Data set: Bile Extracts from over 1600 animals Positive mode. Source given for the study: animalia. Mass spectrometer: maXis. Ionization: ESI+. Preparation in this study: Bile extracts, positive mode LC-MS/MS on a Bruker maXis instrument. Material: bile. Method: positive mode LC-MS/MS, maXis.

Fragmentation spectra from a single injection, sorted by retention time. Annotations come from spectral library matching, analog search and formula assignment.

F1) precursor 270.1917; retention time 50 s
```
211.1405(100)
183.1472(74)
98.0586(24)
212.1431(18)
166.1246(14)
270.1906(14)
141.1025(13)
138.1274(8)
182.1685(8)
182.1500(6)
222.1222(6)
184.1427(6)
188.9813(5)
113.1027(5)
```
Likely formula C12H23N5O2 ([M+H]+, ion C12H24N5O2+). Class: Carboxylic acids and derivatives. (p = 0.96).
Ranked candidates for C12H23N5O2 [M+H]+: cyclo(L-Leu-Arg), CC(C)CC1NC(=O)C(CCCNC(=N)N)NC1=O (0.44); CCC(C)C1NC(=O)C(CCCNC(=N)N)NC1=O (in silico) (0.07); something else (0.49)

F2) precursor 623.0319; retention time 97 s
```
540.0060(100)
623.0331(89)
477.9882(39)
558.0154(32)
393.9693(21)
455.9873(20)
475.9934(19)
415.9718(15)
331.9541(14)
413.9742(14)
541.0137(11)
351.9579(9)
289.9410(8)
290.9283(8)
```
Unknown.

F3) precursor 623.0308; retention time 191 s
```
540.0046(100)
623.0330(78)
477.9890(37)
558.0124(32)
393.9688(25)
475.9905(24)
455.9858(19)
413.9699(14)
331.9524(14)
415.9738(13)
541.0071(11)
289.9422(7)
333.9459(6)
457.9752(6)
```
No annotation.

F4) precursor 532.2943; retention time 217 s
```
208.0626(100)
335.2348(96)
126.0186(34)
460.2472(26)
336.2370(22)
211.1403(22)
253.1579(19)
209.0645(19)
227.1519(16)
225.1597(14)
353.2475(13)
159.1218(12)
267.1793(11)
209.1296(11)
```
Likely formula C26H45NO8S ([M+H]+, ion C26H46NO8S+). Class: Steroids and steroid derivatives. (p = 0.93)

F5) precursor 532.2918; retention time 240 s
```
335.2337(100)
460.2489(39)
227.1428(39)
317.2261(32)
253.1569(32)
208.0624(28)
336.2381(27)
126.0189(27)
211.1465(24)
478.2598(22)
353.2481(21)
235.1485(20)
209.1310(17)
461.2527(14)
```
Likely formula C26H45NO8S ([M+H]+, ion C26H46NO8S+). Class: Steroids and steroid derivatives. (p = 0.98).
Ranked candidates for C26H45NO8S [M+H]+: CC(CCC(=O)NCCS(=O)(=O)O)C1CCC2(O)C3C(O)CC4CC(O)CC(O)C4(C)C3CCC12C (0.04); CC(CCC(=O)NCCS(=O)(=O)O)C1CCC2C3C(O)C(O)C4CC(O)CCC4(C)C3CC(O)C12C (in silico) (0.03); CC(CCC(=O)NCCS(=O)(=O)O)C1CCC2C3C(O)CC4CC(O)CC(O)C4(C)C3CC(O)C12C (in silico) (0.03); something else (0.90)

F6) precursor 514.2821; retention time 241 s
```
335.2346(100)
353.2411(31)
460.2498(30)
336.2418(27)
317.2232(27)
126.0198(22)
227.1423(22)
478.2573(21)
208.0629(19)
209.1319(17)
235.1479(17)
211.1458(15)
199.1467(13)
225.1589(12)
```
Likely formula C26H43NO7S ([M+H]+, ion C26H44NO7S+). Class: Steroids and steroid derivatives. (p = 0.92).
Ranked candidates for C26H43NO7S [M+H]+: 7-oxo-taurodeoxycholate, CC(CCC(=O)NCCS(=O)(=O)O)C1CCC2C3C(=O)CC4CC(O)CCC4(C)C3CC(O)C12C (0.49); CC(CCC(=O)NCCS(=O)(=O)O)C1CCC23C4C(CC(O)C12C)C1(C)CCC(O)CC1CC43O (0.03); something else (0.48)

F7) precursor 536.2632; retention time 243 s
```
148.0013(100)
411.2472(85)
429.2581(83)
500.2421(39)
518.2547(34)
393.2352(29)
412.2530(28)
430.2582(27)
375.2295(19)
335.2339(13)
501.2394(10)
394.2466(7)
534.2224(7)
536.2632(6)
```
Level 3: C26H43NO7S | [M+Na]+ | CC(CCC(=O)NCCS(=O)(=O)O)C1CCC2C3C(O)CC4CC(=O)CCC4(C)C3CC(O)C12C or isomer

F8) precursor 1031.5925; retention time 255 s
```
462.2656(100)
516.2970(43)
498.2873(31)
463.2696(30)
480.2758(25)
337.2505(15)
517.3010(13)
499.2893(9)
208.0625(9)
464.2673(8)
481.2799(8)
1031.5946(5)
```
The ion is C52H91N2O14S2+. (p = 1.00)

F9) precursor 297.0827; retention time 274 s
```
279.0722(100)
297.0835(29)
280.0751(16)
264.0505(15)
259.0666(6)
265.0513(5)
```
[M+H]+ of Flunixin (C14H11F3N2O2); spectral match. Cc1c(Nc2ncccc2C(=O)O)cccc1C(F)(F)F

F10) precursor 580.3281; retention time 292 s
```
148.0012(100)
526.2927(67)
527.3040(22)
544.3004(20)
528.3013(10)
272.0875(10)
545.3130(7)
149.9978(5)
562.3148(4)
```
Likely formula C29H51NO7S ([M+Na]+, ion C29H51NNaO7S+). (p = 0.96).
Ranked candidates for C29H51NO7S [M+Na]+: CC(CCCC(C)C1CCC2C3C(O)CC4CC(O)CCC4(C)C3CC(O)C12C)C(=O)NCCS(=O)(=O)O (0.30); something else (0.70)

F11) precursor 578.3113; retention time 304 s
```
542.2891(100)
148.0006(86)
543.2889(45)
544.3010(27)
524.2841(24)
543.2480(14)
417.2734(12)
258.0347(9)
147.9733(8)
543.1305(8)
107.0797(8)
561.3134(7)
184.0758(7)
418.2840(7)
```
Likely formula C29H49NO7S ([M+Na]+, ion C29H49NNaO7S+). Class: Steroids and steroid derivatives. (p = 0.93)

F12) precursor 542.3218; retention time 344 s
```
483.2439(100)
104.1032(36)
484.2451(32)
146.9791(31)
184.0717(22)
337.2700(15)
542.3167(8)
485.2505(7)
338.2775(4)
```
Likely formula C26H50NO7P ([M+Na]+, ion C26H50NNaO7P+). Class: Glycerophospholipids. (p = 0.98)

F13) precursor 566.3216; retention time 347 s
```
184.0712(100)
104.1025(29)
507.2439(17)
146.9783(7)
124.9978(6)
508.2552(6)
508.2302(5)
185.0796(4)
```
The ion is C28H50NNaO7P+. Class: Glycerophospholipids. (p = 1.00)

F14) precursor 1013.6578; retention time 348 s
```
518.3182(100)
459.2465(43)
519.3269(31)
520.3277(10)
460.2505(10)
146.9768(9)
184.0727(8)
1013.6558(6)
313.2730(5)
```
The ion is C48H100N2NaO14P2+. Class: Glycerophospholipids. (p = 0.99)

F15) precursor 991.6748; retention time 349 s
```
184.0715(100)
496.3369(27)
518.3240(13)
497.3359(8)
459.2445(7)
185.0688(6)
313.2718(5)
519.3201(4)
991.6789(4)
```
The ion is C48H101N2O14P2+. (p = 0.98)

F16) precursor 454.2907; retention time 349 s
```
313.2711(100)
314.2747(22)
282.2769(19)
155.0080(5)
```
Fragments are those of a lysophosphatidylethanolamine. Mass fits LPE 16:0, C21H44NO7P, as [M+H]+. Branching and the place of the chain on the backbone are not determined.

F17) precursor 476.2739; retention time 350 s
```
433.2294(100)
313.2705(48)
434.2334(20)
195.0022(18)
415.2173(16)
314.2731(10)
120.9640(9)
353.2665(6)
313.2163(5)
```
[M+Na]+ of C21H44NO7P. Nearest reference: LPE 16:0; the fit is partial. Branching and the place of the chain on the backbone are not determined. (lysophosphatidylethanolamine)

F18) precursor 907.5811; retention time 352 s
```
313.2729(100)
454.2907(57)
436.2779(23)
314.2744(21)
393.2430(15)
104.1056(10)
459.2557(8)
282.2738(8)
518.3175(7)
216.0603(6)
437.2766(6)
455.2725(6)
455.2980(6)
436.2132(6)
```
The ion is C42H89N2O14P2+. Class: Glycerophospholipids. (p = 1.00)

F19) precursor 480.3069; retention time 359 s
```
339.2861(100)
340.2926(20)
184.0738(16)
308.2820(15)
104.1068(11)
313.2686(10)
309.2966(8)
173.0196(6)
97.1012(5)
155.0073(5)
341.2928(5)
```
The ion is C23H47NO7P+. Class: Glycerophospholipids. (p = 1.00)

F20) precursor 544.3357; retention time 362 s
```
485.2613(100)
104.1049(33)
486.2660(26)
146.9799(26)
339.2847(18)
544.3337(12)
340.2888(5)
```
Likely formula C26H52NO7P ([M+Na]+, ion C26H52NNaO7P+). Class: Glycerophospholipids. (p = 0.98)

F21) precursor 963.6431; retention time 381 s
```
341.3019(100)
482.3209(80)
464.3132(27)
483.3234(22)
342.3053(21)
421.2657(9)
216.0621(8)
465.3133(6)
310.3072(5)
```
The ion is C46H97N2O14P2+. Class: Glycerophospholipids. (p = 0.95)

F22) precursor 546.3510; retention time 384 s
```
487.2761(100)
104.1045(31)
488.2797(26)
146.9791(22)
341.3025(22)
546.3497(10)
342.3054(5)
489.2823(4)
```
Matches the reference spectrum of LPC 18:0: C26H54NO7P, ion [M+Na]+.

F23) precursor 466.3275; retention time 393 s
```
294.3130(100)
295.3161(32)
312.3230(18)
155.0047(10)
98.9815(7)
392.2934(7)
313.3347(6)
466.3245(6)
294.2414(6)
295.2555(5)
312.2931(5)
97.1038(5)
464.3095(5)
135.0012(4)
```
Likely formula C23H48NO6P ([M+H]+, ion C23H49NO6P+). Class: Glycerophospholipids. (p = 0.95).
Ranked candidates for C23H48NO6P [M+H]+: CCCCCCCCC=CCCCCCCCCNCCOP(=O)(O)OCC(O)CO (in silico) (0.09); something else (0.91)

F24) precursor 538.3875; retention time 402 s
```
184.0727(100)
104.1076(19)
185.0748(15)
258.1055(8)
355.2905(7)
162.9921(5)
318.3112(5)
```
LPC 19:0, C27H56NO7P, [M+H]+; lysophosphatidylcholine by its class-specific fragments.

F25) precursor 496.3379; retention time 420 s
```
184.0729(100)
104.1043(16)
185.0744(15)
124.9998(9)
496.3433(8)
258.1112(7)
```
The ion is C24H51NO7P+. Class: Glycerophospholipids. (p = 0.99)

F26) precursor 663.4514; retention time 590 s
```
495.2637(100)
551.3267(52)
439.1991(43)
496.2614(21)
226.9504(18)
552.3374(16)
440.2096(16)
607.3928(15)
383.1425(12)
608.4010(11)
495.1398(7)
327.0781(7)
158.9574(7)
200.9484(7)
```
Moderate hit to Tris(2,4-di-tert-butylphenyl)phosphate, CC(C)(C)c1ccc(OP(=O)(Oc2ccc(C(C)(C)C)cc2C(C)(C)C)Oc2ccc(C(C)(C)C)cc2C(C)(C)C)c(C(C)(C)C)c1; C42H63O4P as [M+H]+. The formula is firmer than the structure. (Organic phosphoric acids and derivatives)

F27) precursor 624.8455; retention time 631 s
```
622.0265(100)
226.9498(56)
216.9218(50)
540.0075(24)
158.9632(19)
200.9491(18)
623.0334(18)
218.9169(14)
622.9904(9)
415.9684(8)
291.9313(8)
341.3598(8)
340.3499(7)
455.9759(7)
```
Not annotated.

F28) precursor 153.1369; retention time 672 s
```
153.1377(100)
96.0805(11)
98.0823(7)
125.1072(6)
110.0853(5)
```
The ion is C9H17N2+. Class: Azepanes. (p = 1.00)
